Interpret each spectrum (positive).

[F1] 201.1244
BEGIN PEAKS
62.061|28 (C2H8NO+)
70.066|3
84.081|6 (C5H10N+)
85.065|5 (C5H9O+)
102.092|100 (C5H12NO+ (C4H5NO2 lost))
116.071|4 (C5H10NO2+ (C4H7NO lost))
123.117|5
129.103|2
140.108|3
142.087|4 (C7H12NO2+ (C2H5NO lost))
146.118|4
154.098|2
156.102|2
169.098|2
182.093|3
183.113|2
184.098|2
201.124|10 (C9H17N2O3+ precursor)
END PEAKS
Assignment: Level 4: C9H16N2O3 | [M+H]+. RT = 0.3 min

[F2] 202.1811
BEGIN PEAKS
62.061|15 (C2H8NO+)
70.066|13 (C4H8N+)
84.045|3 (C4H6NO+)
84.081|6 (C5H10N+)
102.092|48 (C5H12NO+)
103.095|3
112.087|5
116.071|3 (C5H10NO2+ (C6H14 lost))
128.071|4
130.051|3
138.056|7
140.071|4
140.108|5 (C8H14NO+ (C3H10O lost))
144.066|3
144.103|6 (C7H14NO2+ (C4H10 lost))
158.082|7
186.077|12
202.181|100 (C11H24NO2+ precursor)
END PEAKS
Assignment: Composition C11H24NO2+; not identified further. (p = 0.93). RT = 0.3 min.
Possible structures for C11H23NO2 [M+H]+ (probability): 4-Hydroxy-1-(2-hydroxyethyl)-2,2,6,6-tetramethylpiperidine, CC1(C)CC(O)CC(C)(C)N1CCO 0.15 | none of these 0.85

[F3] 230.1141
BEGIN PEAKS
70.066|15 (C4H8N+)
72.081|5 (C4H10N+)
81.034|5 (C5H5O+)
84.045|4 (C4H6NO+)
86.060|4 (C4H8NO+)
86.097|7 (C5H12N+)
87.044|3 (C4H7O2+)
90.055|4 (C3H8NO2+)
98.060|3 (C5H8NO+)
100.076|3 (C5H10NO+)
115.087|7 (C5H11N2O+)
116.071|3 (C5H10NO2+)
138.103|3 (C7H12N3+ (C2H4O4 lost))
152.071|4 (C8H10NO2+ (CH6N2O2 lost))
159.077|6 (C6H11N2O3+ (C3H5NO lost))
184.109|11 (C8H14N3O2+ (CH2O2 lost))
212.104|4 (C9H14N3O3+ (H2O lost))
230.114|100 (C9H16N3O4+ precursor)
END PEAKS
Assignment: Likely formula C9H15N3O4 ([M+H]+, ion C9H16N3O4+). (p = 0.86). RT = 0.4 min

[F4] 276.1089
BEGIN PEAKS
84.045|17 (C4H6NO+)
84.081|14 (C5H10N+)
86.060|16 (C4H8NO+)
86.097|19 (C5H12N+)
110.072|13
121.065|13 (C8H9O+)
126.056|23 (C6H8NO2+)
129.103|12
138.056|100 (C7H8NO2+)
143.118|11
144.066|20 (C6H10NO3+)
156.077|23
159.028|15
168.066|12 (C8H10NO3+)
186.077|12 (C8H12NO4+ (C3H6O3 lost))
230.139|15
258.134|17
260.107|10
END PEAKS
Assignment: Composition C11H18NO7+; not identified further. (p = 0.99). RT = 0.4 min.
Possible structures (probability): N-Acetylmuramic Acid, CC(=O)NC1C(O)OC(CO)C(O)C1OC(C)C(=O)O as [M+H-H2O]+ 0.28 | CC(O)=NC1C2OCC(O2)C(O)C1OC(C)C(=O)O as [M+H]+ 0.20 | C=CC(=O)N(C(C)=O)C1C(O)OC(CO)C(O)C1O as [M+H]+ 0.12 | none of these 0.40

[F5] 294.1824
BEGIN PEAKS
70.066|12 (C4H8N+)
84.045|9 (C4H6NO+)
84.081|100 (C5H10N+)
86.097|13 (C5H12N+)
101.060|15 (C5H9O2+)
120.081|48 (C8H10N+)
129.103|34 (C6H13N2O+)
130.051|20 (C5H8NO3+)
130.087|9 (C6H12NO2+)
136.076|21 (C8H10NO+)
138.056|10 (C7H8NO2+)
147.077|31 (C5H11N2O3+)
165.055|13 (C9H9O3+)
182.082|15 (C9H12NO3+)
276.054|19
277.155|9 (C15H21N2O3+ (NH3 lost))
278.102|11
294.182|25 (C15H24N3O3+ precursor)
END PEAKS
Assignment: Composition C15H24N3O3+; not identified further. Likely class: Carboxylic acids and derivatives. (p = 1.00). RT = 0.5 min

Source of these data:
Species: Homo sapiens
Acquired on: Q Exactive
Study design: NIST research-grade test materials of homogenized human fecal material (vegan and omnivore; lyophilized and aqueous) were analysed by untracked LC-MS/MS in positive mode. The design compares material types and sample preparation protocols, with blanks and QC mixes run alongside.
Extract: methanol-water (1:1)
Method: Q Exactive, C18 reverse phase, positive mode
Treatment: vegan diet
Material form: aqueous
Material: feces
Data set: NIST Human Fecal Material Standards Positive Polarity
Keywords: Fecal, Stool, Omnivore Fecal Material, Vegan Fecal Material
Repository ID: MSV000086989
